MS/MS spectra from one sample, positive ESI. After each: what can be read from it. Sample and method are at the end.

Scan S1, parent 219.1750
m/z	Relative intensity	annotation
91.0552	41	C7H7+ (loss of C8H16O)
105.0705	54	C8H9+ (loss of C7H14O)
115.0544	35	C9H7+ (loss of C6H16O)
117.0697	39	C9H9+ (loss of C6H14O)
119.0856	152	C9H11+ (loss of C6H12O)
121.1013	123	C9H13+ (loss of C6H10O)
128.0618	36
129.0693	34
131.0853	47	C10H11+ (loss of C5H12O)
133.1012	168	C10H13+ (loss of C5H10O)
143.0855	31
145.1008	84	C11H13+ (loss of C4H10O)
147.0800	33	C10H11O+ (loss of C5H12)
147.1164	47	C11H15+ (loss of C4H8O)
155.0854	31
161.1321	107	C12H17+ (loss of C3H6O)
170.1088	45
173.0956	55
175.1478	55	C13H19+ (loss of C2H4O)
187.1114	68
188.1193	55
203.1431	736	C14H19O+ (loss of CH4)
219.1746	1000	precursor
The ion is C15H23O+. Confidence 1.00. tR 5.7 min.

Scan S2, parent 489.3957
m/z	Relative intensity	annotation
131.0853	77	C10H11+
137.0960	49	C9H13O+
149.0965	58	C10H13O+
163.0746	39	C10H11O2+
165.0906	82	C10H13O2+
177.0911	270	C11H13O2+
191.1434	56	C13H19O+
233.1531	47	C15H21O2+
317.2487	41	C21H33O2+ (loss of C10H20O2)
401.3799	38	C28H49O+ (loss of C3H4O3)
411.3631	57	C29H47O+ (loss of C2H6O3)
429.3746	919	C29H49O2+ (loss of C2H4O2)
489.3961	1000	precursor
The ion is C31H53O4+. Confidence 0.98. tR 5.7 min.

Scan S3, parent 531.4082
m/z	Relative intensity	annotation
57.0721	22
71.0867	23	C5H11+
73.0296	19	C3H5O2+
77.0074	7
85.1024	18	C6H13+
97.1011	14	C7H13+
99.1171	7	C7H15+
105.0006	119	C3H5O2S+
111.1166	14	C8H15+
113.1332	7	C8H17+
123.0110	27	C3H7O3S+
167.1801	7	C12H23+
169.1944	14	C12H25+
177.0216	8	C6H9O4S+
241.2161	8	C15H29O2+
273.1883	75	C15H29O2S+
291.1996	72	C15H31O3S+
345.2103	155	C18H33O4S+ (loss of C12H26O)
363.2227	8	C18H35O5S+ (loss of C12H24)
513.3987	23	C30H57O4S+ (loss of H2O)
529.7004	11
531.4104	1000	precursor
Likely formula C30H58O5S ([M+H]+, ion C30H59O5S+). Likely class: Carboxylic acids and derivatives. Confidence 0.93. tR 5.7 min.
Structure candidates for C30H58O5S [M+H]+, most likely first: CCCCCCCCCCCCOC(=O)CCSCCC(=O)OCCCCCCCCCCCCO (in silico) 14% | Didodecyl 3,3'-sulphinylbispropionate, CCCCCCCCCCCCOC(=O)CC[S+]([O-])CCC(=O)OCCCCCCCCCCCC 13% | CCCCCCCCCCCCOC(=O)CCSCCC(=O)OCCCCCCC(O)CCCCC 8% | none of these 65%

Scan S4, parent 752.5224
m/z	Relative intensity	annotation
146.9815	26	C2H5NaO4P+
547.4738	40
569.4561	151
693.4492	180	C37H67NaO8P+ (loss of C3H9N)
750.0985	8
752.5228	1000	precursor
Likely formula C40H76NO8P ([M+Na]+, ion C40H76NNaO8P+). Likely class: Glycerophospholipids. Confidence 0.98. tR 5.8 min.

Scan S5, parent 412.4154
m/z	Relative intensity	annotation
212.2374	366	C14H30N+
227.2007	253	C14H27O2+ (loss of C12H27N)
230.2477	98	C14H32NO+ (loss of C12H22O)
412.4158	1000	precursor
Likely formula C26H53NO2 ([M+H]+, ion C26H54NO2+). Confidence 1.00. tR 5.8 min.
Structure candidates for C26H53NO2 [M+H]+, most likely first: CCCCCCCCCCCCNCCOC(=O)CCCCCCCCCCC (in silico) 14% | none of these 86%

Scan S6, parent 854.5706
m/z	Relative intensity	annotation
184.0730	162	C5H15NO4P+
671.4944	11
794.4981	12
795.4875	12
836.6173	145
854.5698	1000	precursor
Fragments are those of a phosphatidylcholine. Mass fits PC 42:10, C50H80NO8P, as [M+H]+. tR 5.9 min.

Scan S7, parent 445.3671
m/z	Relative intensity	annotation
69.0721	27
81.0723	15
83.0881	17
95.0854	18	C7H11+
109.1023	15	C8H13+
121.1012	17	C9H13+
123.1168	18	C9H15+
135.1162	18	C10H15+
139.0762	127	C8H11O2+
149.1312	24
151.0775	20
163.1487	23	C12H19+
165.0551	27	C9H9O3+
165.0912	56	C10H13O2+
177.0903	24	C11H13O2+
193.0858	29	C11H13O3+
219.1378	38	C14H19O2+
231.1379	16	C15H19O2+
235.1320	21	C14H19O3+
289.2892	102	C21H37+ (loss of C8H12O3)
307.3006	117	C21H39O+ (loss of C8H10O2)
385.3454	25	C27H45O+ (loss of C2H4O2)
389.3052	18	C25H41O3+ (loss of C4H8)
399.3655	16
417.3723	49	C28H49O2+ (loss of CO)
427.3567	75	C29H47O2+ (loss of H2O)
429.0869	15
445.3686	1000	precursor
The ion is C29H49O3+. Confidence 0.98. tR 5.9 min.

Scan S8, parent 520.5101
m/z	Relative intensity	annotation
252.2685	72	C17H34N+
264.2695	771	C18H34N+
282.2800	107	C18H36NO+
502.4987	105	C34H64NO+ (loss of H2O)
520.5101	1000	precursor
ceramide; Cer 18:1;O2/16:0; C34H67NO3; [M+H-H2O]+. Double-bond positions are not determined. tR 5.9 min.

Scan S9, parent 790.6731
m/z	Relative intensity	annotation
86.0972	72	C5H12N+
87.1002	18
125.0007	10	C2H6O4P+
184.0729	180	C5H15NO4P+
198.0892	25	C6H17NO4P+
199.0928	10
605.5482	12
607.4713	31	C33H68O7P+ (loss of C12H25N)
648.5115	9
649.5126	47	C36H74O7P+ (loss of C9H19N)
703.5768	17
718.6026	13
719.5986	32
731.4656	36
778.5370	16
780.5524	20
790.6733	1000	precursor
ether phosphatidylcholine; PC O-37:0; C45H92NO7P; [M+H]+. tR 5.9 min.

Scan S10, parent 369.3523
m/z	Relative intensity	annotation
81.0711	45	C6H9+
95.0861	53	C7H11+
105.0703	28	C8H9+
109.1018	52	C8H13+
119.0856	51	C9H11+
121.1012	41	C9H13+
123.1167	35	C9H15+
133.1012	53	C10H13+
135.1168	106	C10H15+
147.1167	195	C11H15+
149.1317	73	C11H17+
161.1323	178	C12H17+
163.1480	26	C12H19+
175.1481	79	C13H19+ (loss of C14H26)
189.1635	44	C14H21+ (loss of C13H24)
201.1638	39	C15H21+ (loss of C12H24)
203.1793	44	C15H23+ (loss of C12H22)
215.1798	57	C16H23+ (loss of C11H22)
217.1964	25	C16H25+ (loss of C11H20)
229.1954	29	C17H25+ (loss of C10H20)
233.2270	36	C17H29+ (loss of C10H16)
243.2108	62	C18H27+ (loss of C9H18)
247.2426	25	C18H31+ (loss of C9H14)
257.2268	40	C19H29+ (loss of C8H16)
259.2424	55	C19H31+ (loss of C8H14)
273.2578	30	C20H33+ (loss of C7H12)
287.2737	49	C21H35+ (loss of C6H10)
369.3529	1000	precursor
The ion is C27H45+. Likely class: Steroids and steroid derivatives. Confidence 1.00. tR 6.0 min.

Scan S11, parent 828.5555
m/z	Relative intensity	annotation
146.9813	9	C2H5NaO4P+
184.0729	10
623.5043	15
645.4861	179
769.4804	176	C43H71NaO8P+ (loss of C3H9N)
810.6029	13
828.5542	1000	precursor
Likely formula C46H80NO8P ([M+Na]+, ion C46H80NNaO8P+). Likely class: Glycerophospholipids. Confidence 0.92. tR 6.1 min.

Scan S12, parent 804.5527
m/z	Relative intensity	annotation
146.9815	21	C2H5NaO4P+
184.0731	9
599.5047	37
621.4871	175
745.4802	202	C41H71NaO8P+ (loss of C3H9N)
801.9610	8
804.5530	1000	precursor
Likely formula C44H80NO8P ([M+Na]+, ion C44H80NNaO8P+). Confidence 0.92. tR 6.1 min.

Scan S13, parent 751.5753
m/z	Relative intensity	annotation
568.5071	203
692.5004	309	C38H72NNaO6P+ (loss of C3H9N)
751.5744	1000	precursor
Lipid SM 36:2;O2 (C41H81N2O6P, [M+Na]+); chains and positions are not fixed. Confidence 0.90. tR 6.1 min.

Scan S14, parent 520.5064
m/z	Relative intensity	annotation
252.2690	76	C17H34N+
264.2693	935	C18H34N+
282.2791	149	C18H36NO+
490.4933	46
502.4980	90	C34H64NO+ (loss of H2O)
520.5101	1000	precursor
Lipid: Cer 18:1;O2/16:0 (C34H67NO3, [M+H-H2O]+). Double-bond positions are not determined. tR 6.2 min.

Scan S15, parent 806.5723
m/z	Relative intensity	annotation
125.0003	30	C2H6O4P+
184.0733	428	C5H15NO4P+
803.9757	44
806.5691	1000	precursor
Level 3: PC 38:6 | C46H80NO8P | [M+H]+. tR 6.3 min.

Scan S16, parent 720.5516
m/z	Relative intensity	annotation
184.0728	677	C5H15NO4P+
185.0760	105
186.0771	87
720.5580	1000	precursor
phosphatidylcholine; PC 31:0; C39H78NO8P; [M+H]+. tR 6.3 min.

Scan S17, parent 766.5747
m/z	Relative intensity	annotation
184.0728	288	C5H15NO4P+
581.5411	23
623.5040	17
624.5083	20
625.5106	180
758.5687	29
766.5740	1000	precursor
Level 3: PC O-36:5 | C44H80NO7P | [M+H]+. tR 6.3 min.

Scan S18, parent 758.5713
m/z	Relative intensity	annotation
86.0974	26	C5H12N+
124.9996	55	C2H6O4P+
184.0724	611	C5H15NO4P+
184.9554	63
185.1611	59
496.3395	35	C24H51NO7P+
756.1313	90
758.5687	1000	precursor
Lipid: PC 34:2 (C42H80NO8P, [M+H]+). tR 6.3 min.

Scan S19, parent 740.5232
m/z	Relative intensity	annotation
313.2744	115	C19H37O3+
599.5045	1000	C39H67O4+ (loss of C2H8NO4P)
740.5244	670	precursor
The ion is C41H75NO8P+. Likely class: Glycerophospholipids. Confidence 0.99. tR 6.5 min.

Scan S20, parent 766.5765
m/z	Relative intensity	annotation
125.0006	22	C2H6O4P+
184.0738	469	C5H15NO4P+
526.3300	41	C28H49NO6P+
625.5209	162
764.1019	28
766.5742	1000	precursor
Level 3: PC O-36:5 | C44H80NO7P | [M+H]+. Only the total of carbons and double bonds is known. tR 6.7 min.

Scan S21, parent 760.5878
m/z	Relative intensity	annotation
125.0007	42	C2H6O4P+
184.0735	573	C5H15NO4P+
184.9575	37
496.3396	25	C24H51NO7P+
758.1414	61
760.5848	1000	precursor
Fragments are those of a phosphatidylcholine. Mass fits PC 34:1, C42H82NO8P, as [M+H]+. tR 6.8 min.

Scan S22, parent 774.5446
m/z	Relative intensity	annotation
184.0736	1000	C5H15NO4P+
185.0770	267
186.0781	92
385.2746	703	C25H37O3+
390.2776	336
633.5238	100	C43H69O3+ (loss of C2H8NO4P)
The ion is C45H77NO7P+. Likely class: Glycerophospholipids. Confidence 0.99. tR 6.8 min.

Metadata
Run type: pooled QC
Dataset: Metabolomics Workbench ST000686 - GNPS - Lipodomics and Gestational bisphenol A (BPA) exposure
Tags: Metabolomics Workbench, ST000686, MS analysis
MassIVE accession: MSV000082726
